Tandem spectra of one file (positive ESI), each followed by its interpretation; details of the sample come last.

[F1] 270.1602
83.086 (1), 97.065 (2, C6H9O+), 121.065 (3, C8H9O+), 145.076 (12, C9H9N2+), 172.087 (2, C10H10N3+ (C6H10O lost)), 183.091 (1, C12H11N2+ (C4H9NO lost)), 196.099 (2), 197.107 (5, C13H13N2+ (C3H7NO lost)), 225.139 (33, C15H17N2+ (CH3NO lost)), 227.154 (4, C15H19N2+ (HNCO lost)), 235.123 (1), 252.150 (4, C16H18N3+ (H2O lost)), 253.134 (16, C16H17N2O+ (NH3 lost)), 270.160 (100, precursor)
Interpretation: Ion C16H20N3O+, likely [M+H]+ of C16H19N3O; structure open. Elutes at 250 s.

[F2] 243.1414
59.050 (9, C3H7O+), 81.070 (18, C6H9+), 83.086 (9, C6H11+), 85.011 (39, C4H5S+), 93.070 (11, C7H9+), 97.011 (59, C5H5S+), 99.026 (11, C5H7S+), 105.070 (12, C8H9+), 107.086 (10, C8H11+), 111.026 (9, C6H7S+), 133.101 (31), 165.073 (9, C10H13S+ (C3H10O2 lost)), 167.089 (22, C10H15S+ (C3H8O2 lost)), 243.141 (100, precursor)
Interpretation: Ion formula probably C13H23O2S+. Elutes at 252 s.

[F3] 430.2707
83.086 (5, C6H11+), 126.091 (7, C7H12NO+), 138.091 (6, C8H12NO+), 162.091 (4, C10H12NO+), 166.086 (9, C9H12NO2+), 168.102 (15, C9H14NO2+), 180.102 (100, C10H14NO2+), 245.165 (7, C15H21N2O+), 287.175 (10, C17H23N2O2+), 288.159 (6, C17H22NO3+), 305.186 (21, C17H25N2O3+), 430.268 (5, precursor)
Interpretation: Ion formula C24H36N3O4+; adduct and structure open. Elutes at 252 s.

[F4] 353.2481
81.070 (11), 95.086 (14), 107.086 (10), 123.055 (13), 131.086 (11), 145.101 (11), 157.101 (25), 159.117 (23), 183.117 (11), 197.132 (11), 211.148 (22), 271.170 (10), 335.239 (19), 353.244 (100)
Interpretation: Unassigned. Elutes at 253 s.

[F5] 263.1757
124.076 (32, C7H10NO+), 133.065 (4, C9H9O+), 162.091 (4, C10H12NO+), 176.107 (26, C11H14NO+ (C4H9NO lost)), 189.115 (15, C12H15NO+•), 190.122 (10, C12H16NO+ (C3H7NO lost)), 190.159 (3), 217.110 (4), 218.120 (19), 218.154 (88, C14H20NO+ (CH3NO lost)), 245.165 (7, C15H21N2O+ (H2O lost)), 246.149 (100, C15H20NO2+ (NH3 lost)), 263.176 (6, precursor)
Interpretation: Ion formula C15H23N2O2+; adduct and structure open. Elutes at 253 s.

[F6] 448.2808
83.086 (6, C6H11+), 126.091 (7, C7H12NO+), 138.091 (5, C8H12NO+), 162.091 (5, C10H12NO+), 166.086 (8, C9H12NO2+), 168.102 (15, C9H14NO2+), 180.102 (100, C10H14NO2+), 245.165 (8, C15H21N2O+), 287.175 (10, C17H23N2O2+), 288.159 (9, C17H22NO3+), 293.187 (3), 305.186 (28, C17H25N2O3+), 395.295 (8), 430.270 (15, C24H36N3O4+ (H2O lost))
Interpretation: Ion formula probably C24H38N3O5+. Elutes at 254 s.

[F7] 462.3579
81.070 (40, C6H9+), 95.085 (33, C7H11+), 107.085 (39, C8H11+), 109.101 (38, C8H13+), 121.101 (27), 135.117 (34), 145.101 (21), 147.117 (24), 149.133 (25, C11H17+), 159.117 (23, C12H15+), 161.132 (31, C12H17+), 409.310 (32, C28H41O2+ (2 H2O + NH3 lost)), 427.321 (100, C28H43O3+ (H2O + NH3 lost)), 462.358 (71, precursor)
Interpretation: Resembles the [M+NH4]+ spectrum of 12-Ketolithocholic acid (CC(CCC(=O)O)C1CCC2C3CCC4CC(O)CCC4(C)C3CC(=O)C12C, m/z 408.3108); the precursor differs by +C4H6. Likely C28H44O4, observed as [M+NH4]+. Treat the relationship as a lead only. Elutes at 256 s.

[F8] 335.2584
81.070 (20), 107.086 (100, C8H11+), 121.101 (20), 133.101 (17), 145.101 (19), 147.117 (26), 159.117 (27, C12H15+), 161.133 (27, C12H17+), 173.133 (21, C13H17+), 255.211 (78, C19H27+ (C2H8O3 lost)), 273.221 (23), 281.227 (27, C21H29+ (3 H2O lost)), 299.237 (35, C21H31O+ (2 H2O lost)), 335.261 (22, precursor)
Interpretation: Formula C21H34O3, ion [M+H]+. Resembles 11-Keto-pregnanediol (CC(O)C1CCC2C3CCC4CC(O)CCC4(C)C3C(=O)CC12C) but not peak for peak; possibly an isomer. Class: Lipids and lipid-like molecules > Steroids and steroid derivatives. Elutes at 258 s.

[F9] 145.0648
91.054 (1, C7H7+ (C3H2O lost)), 103.054 (3, C8H7+ (C2H2O lost)), 105.070 (1), 115.054 (2, C9H7+ (CH2O lost)), 117.070 (30, C9H9+ (CO lost)), 121.966 (3), 122.019 (7), 127.054 (2, C10H7+ (H2O lost)), 130.078 (1), 145.065 (100, precursor)
Interpretation: Ion formula C10H9O+; adduct and structure open. Elutes at 261 s.

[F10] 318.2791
81.070 (13, C6H9+), 95.086 (18, C7H11+), 109.101 (11, C8H13+), 135.117 (15), 147.117 (13), 149.132 (12, C11H17+), 163.148 (11, C12H19+), 173.132 (14, C13H17+), 187.148 (11, C14H19+), 201.164 (15, C15H21+), 257.226 (10, C19H29+ (C2H7NO lost)), 283.242 (100, C21H31+ (H2O + NH3 lost)), 301.253 (27, C21H33O+ (NH3 lost)), 318.279 (64, precursor)
Interpretation: Ion formula C21H36NO+; adduct and structure open. Likely class: Steroids and steroid derivatives. Elutes at 262 s.

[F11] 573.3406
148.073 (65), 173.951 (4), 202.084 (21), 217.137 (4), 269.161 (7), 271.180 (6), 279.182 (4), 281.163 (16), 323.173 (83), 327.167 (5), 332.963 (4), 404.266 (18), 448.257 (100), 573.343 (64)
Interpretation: Not annotated. Elutes at 264 s.

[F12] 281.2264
81.070 (4, C6H9+), 95.086 (5, C7H11+), 145.101 (4), 157.101 (6, C12H13+), 159.117 (7, C12H15+), 171.117 (26, C13H15+), 173.133 (6, C13H17+), 185.132 (11, C14H17+ (C7H12 lost)), 187.148 (4, C14H19+ (C7H10 lost)), 197.132 (6, C15H17+ (C6H12 lost)), 199.148 (10, C15H19+ (C6H10 lost)), 211.148 (9, C16H19+ (C5H10 lost)), 225.164 (9, C17H21+ (C4H8 lost)), 281.226 (100, precursor)
Interpretation: Ion formula C21H29+; adduct and structure open. Elutes at 267 s.

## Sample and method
Source given for the study: environmental samples
Instrument: Q Exactive
This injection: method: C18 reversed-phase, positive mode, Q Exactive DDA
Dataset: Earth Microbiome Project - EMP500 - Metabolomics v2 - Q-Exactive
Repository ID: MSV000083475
